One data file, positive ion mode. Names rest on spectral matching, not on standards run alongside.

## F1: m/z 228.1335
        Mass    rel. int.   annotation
     113.035        0.046  C4H5N2O2+
     114.092        0.087   C6H12NO+
     141.103        0.105  C7H13N2O+
     169.099        0.182 C8H13N2O2+
     211.109        1.000 C10H15N2O3+
     212.114        0.084
     228.135        0.376  precursor
Annotation?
C10H18N3O3+; most likely C10H17N3O3 as [M+H]+. No structure assigned. Class: Carboxylic acids and derivatives. RT = 1.6 min.
Possible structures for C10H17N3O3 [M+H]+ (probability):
  Cordycedipeptide A, CCC(C)C1NC(=O)C(CC(N)=O)NC1=O, p=39%
  CC(C)CC1NC(=O)C(CC(N)=O)NC1=O, p=20%
  something else, p=41%

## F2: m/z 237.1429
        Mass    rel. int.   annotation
     121.084        0.291
     144.066        0.666  C6H10NO3+
     177.109        0.061
     220.082        0.042
     220.120        1.000  C9H18NO5+
     221.121        0.192
Best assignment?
Composition C9H21N2O5+; not identified further. This ion alone may not settle the call. RT = 2.2 min

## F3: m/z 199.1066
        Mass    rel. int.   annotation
     100.031        0.018
     100.074        0.158
     101.078        0.010
     102.868        0.018
     125.070        0.027   C6H9N2O+
     143.046        0.020  C5H7N2O3+
     153.103        0.099  C8H13N2O+
     153.132        0.011
     154.100        0.013
     176.977        0.025
     181.071        0.014
     181.097        0.166 C9H13N2O2+
     199.107        1.000  precursor
Identity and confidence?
Composition C9H15N2O3+; not identified further. RT = 0.8 min

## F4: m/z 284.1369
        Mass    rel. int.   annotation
     103.080        0.040
     120.081        0.031    C8H10N+
     121.078        0.061    C7H9N2+
     121.093        0.035
     125.071        0.065   C6H9N2O+
     130.065        0.708     C9H8N+
     131.069        0.126
     132.077        0.077 C4H10N3O2+
     136.078        0.047
     153.055        0.045
     164.035        0.059
     164.081        0.267  C8H10N3O+
     165.068        0.038
     170.096        0.057   C12H12N+
     173.147        0.045
     187.050        0.045 C10H7N2O2+
     193.159        0.052
     204.015        0.047
     207.105        0.038
     208.105        0.050
     217.134        0.040 C13H17N2O+
     240.157        0.042
     241.120        0.042
     245.130        0.623 C14H17N2O2+
     267.108        0.167
     282.100        0.051
     284.141        1.000  precursor
Identity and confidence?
Ion formula probably C16H18N3O2+. RT = 3.0 min

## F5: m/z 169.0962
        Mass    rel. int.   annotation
      99.056        0.070   C4H7N2O+
     113.107        0.180   C6H13N2+
     141.103        0.518  C7H13N2O+
     169.098        1.000  precursor
What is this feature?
Composition C8H13N2O2+; not identified further. RT = 1.9 min

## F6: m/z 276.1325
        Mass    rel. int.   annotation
     120.080        0.372    C8H10N+
     158.053        0.043
     160.054        0.046
     166.076        0.040
     189.025        0.042
     219.130        0.045
     231.112        0.336 C13H15N2O2+
     256.127        0.054
     258.109        0.047
     259.108        1.000 C14H15N2O3+
     260.109        0.202
     276.132        0.248  precursor
What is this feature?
Ion formula probably C14H18N3O3+. RT = 2.1 min.
Possible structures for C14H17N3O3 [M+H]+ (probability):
  Cyclo(S-Phe-S-Gln), NC(=O)CCC1NC(=O)C(Cc2ccccc2)NC1=O, p=45%
  something else, p=55%

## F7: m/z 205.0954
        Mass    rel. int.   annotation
     146.060        0.075    C9H8NO+
     159.090        0.048  C10H11N2+
     170.059        0.060   C11H8NO+
     188.037        0.055
     188.072        1.000 C11H10NO2+
     189.075        0.106
     205.097        0.201  precursor
What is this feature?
Neutral formula C11H12N2O2 ([M+H]+); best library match Tryptophan, SMILES NC(Cc1c[nH]c2ccccc12)C(=O)O. The isomer O=C(O)CNCc1c[nH]c2ccccc12 fits about as well. (Indoles and derivatives). RT = 1.5 min

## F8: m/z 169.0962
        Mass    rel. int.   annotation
      99.053        0.043
     107.027        0.018
     113.085        0.021
     113.107        0.092   C6H13N2+
     114.104        0.032
     123.137        0.016
     141.103        0.385  C7H13N2O+
     142.109        0.019
     169.098        1.000  precursor
Best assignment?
Composition C8H13N2O2+; not identified further. RT = 1.8 min

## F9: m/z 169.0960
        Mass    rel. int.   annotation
      96.082        0.029    C6H10N+
      99.057        0.050   C4H7N2O+
     113.109        0.169   C6H13N2+
     141.103        0.424  C7H13N2O+
     142.107        0.045
     169.097        1.000  precursor
Best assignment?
Composition C8H13N2O2+; not identified further. RT = 1.9 min

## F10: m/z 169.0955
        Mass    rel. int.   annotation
      87.057        0.015   C3H7N2O+
      89.060        0.016
      98.062        0.015    C5H8NO+
      98.096        0.024    C6H12N+
      99.056        0.057   C4H7N2O+
     109.055        0.024
     110.069        0.015
     113.108        0.133   C6H13N2+
     114.108        0.018
     115.041        0.016
     124.075        0.020   C7H10NO+
     126.091        0.031   C7H12NO+
     141.071        0.034
     141.102        0.273  C7H13N2O+
     142.098        0.032
     169.097        1.000  precursor
Which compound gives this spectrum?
Composition C8H13N2O2+; not identified further. RT = 1.8 min

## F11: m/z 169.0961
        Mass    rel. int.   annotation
      99.055        0.089   C4H7N2O+
     113.107        0.103   C6H13N2+
     141.103        0.438  C7H13N2O+
     142.107        0.025
     169.097        1.000  precursor
Best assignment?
Composition C8H13N2O2+; not identified further. RT = 1.9 min

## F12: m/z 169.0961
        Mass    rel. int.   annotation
      99.055        0.029   C4H7N2O+
     113.108        0.079   C6H13N2+
     114.111        0.017
     141.078        0.023
     141.102        0.330  C7H13N2O+
     142.109        0.037
     169.097        1.000  precursor
What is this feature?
Composition C8H13N2O2+; not identified further. RT = 1.9 min

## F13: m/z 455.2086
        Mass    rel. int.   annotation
     215.139        1.000 C10H19N2O3+
     216.141        0.145
     261.125        0.195 C14H17N2O3+
     455.214        0.247  precursor
Best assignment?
C20H31N4O8+; most likely C20H30N4O8 as [M+H]+. No structure assigned. Class: Polypeptides. RT = 2.4 min.
Possible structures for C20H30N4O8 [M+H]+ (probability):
  CC(C)C(NC(=O)C1CCCN1C(=O)C(CCC(=O)O)NC(=O)C1CCC(=O)N1)C(=O)O (in silico), p=22%
  something else, p=78%

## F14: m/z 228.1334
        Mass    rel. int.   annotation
     113.035        0.042  C4H5N2O2+
     141.103        0.145  C7H13N2O+
     142.107        0.041
     167.085        0.046
     168.082        0.045
     169.097        0.244 C8H13N2O2+
     170.106        0.055
     211.070        0.056
     211.106        1.000 C10H15N2O3+
     212.109        0.193
     213.113        0.041
     217.006        0.042
     228.134        0.581  precursor
Identity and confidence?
C10H18N3O3+; most likely C10H17N3O3 as [M+H]+. No structure assigned. RT = 1.2 min.
Possible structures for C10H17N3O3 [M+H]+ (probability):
  CC(C)CC1NC(=O)C(CC(N)=O)NC1=O, p=11%
  Cordycedipeptide A, CCC(C)C1NC(=O)C(CC(N)=O)NC1=O, p=8%
  something else, p=81%

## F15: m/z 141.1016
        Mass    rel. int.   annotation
     113.107        0.322   C6H13N2+
     114.089        0.142
     141.101        1.000  precursor
Which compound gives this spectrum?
Composition C7H13N2O+; not identified further. Possibly formed in the source. RT = 2.0 min

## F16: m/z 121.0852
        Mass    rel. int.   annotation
      80.022        0.026
      89.061        0.148    C4H9O2+
      91.047        0.015
     103.056        0.083
     103.075        0.298   C5H11O2+
     121.085        1.000  precursor
Which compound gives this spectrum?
C5H13O3+; most likely C5H12O3 as [M+H]+. No structure assigned. RT = 0.8 min.
Possible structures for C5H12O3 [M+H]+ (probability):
  2-(2-Methoxyethoxy)ethanol, COCCOCCO, p=16%
  2-methoxybutane-1,3-diol, COC(CO)C(C)O, p=5%
  1,3-dimethoxypropan-2-ol, COCC(O)COC, p=4%
  1-methoxy-2-methylpropane-1,2-diol, COC(O)C(C)(C)O, p=4%
  2,3-dimethoxypropan-1-ol, COCC(CO)OC, p=3%
  something else, p=68%

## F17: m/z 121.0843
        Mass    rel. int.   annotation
      89.060        0.298    C4H9O2+
      93.072        0.060
     100.989        0.045
     103.053        0.035
     103.075        0.292   C5H11O2+
     104.058        0.025
     104.077        0.040
     121.085        1.000  precursor
Identity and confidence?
C5H13O3+; most likely C5H12O3 as [M+H]+. No structure assigned. RT = 0.9 min.
Possible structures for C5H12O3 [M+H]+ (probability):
  2-(2-Methoxyethoxy)ethanol, COCCOCCO, p=15%
  2-methoxybutane-1,3-diol, COC(CO)C(C)O, p=5%
  1,3-dimethoxypropan-2-ol, COCC(O)COC, p=4%
  1-methoxy-2-methylpropane-1,2-diol, COC(O)C(C)(C)O, p=4%
  2,3-dimethoxypropan-1-ol, COCC(CO)OC, p=3%
  something else, p=69%

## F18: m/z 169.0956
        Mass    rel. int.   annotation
      99.056        0.048   C4H7N2O+
     107.031        0.021
     109.066        0.018     C7H9O+
     111.046        0.024    C6H7O2+
     113.108        0.073   C6H13N2+
     114.110        0.023
     124.075        0.018   C7H10NO+
     125.050        0.019
     126.094        0.018
     141.101        0.319  C7H13N2O+
     142.069        0.016
     142.083        0.021
     142.108        0.079
     149.980        0.015
     169.098        1.000  precursor
What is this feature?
Composition C8H13N2O2+; not identified further. RT = 1.8 min

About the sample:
Organism: Staphylococcus aureus
Instrument: maXis
Study design: Mice with atopic dermatitis model samples grouped G1 to G4 were analysed by LC-MS, alongside cultures of Staphylococcus aureus SA113 extracted with different solvents. Blanks and a standard mix were run for quality control.
Preparation in this study: Mouse samples and SA113 culture extracts (EtOAc/CHCl3 or MeOH) analysed by LC-MS on a maXis qTOF instrument.
Strain: SA113
Extract: ethyl acetate/chloroform
Study: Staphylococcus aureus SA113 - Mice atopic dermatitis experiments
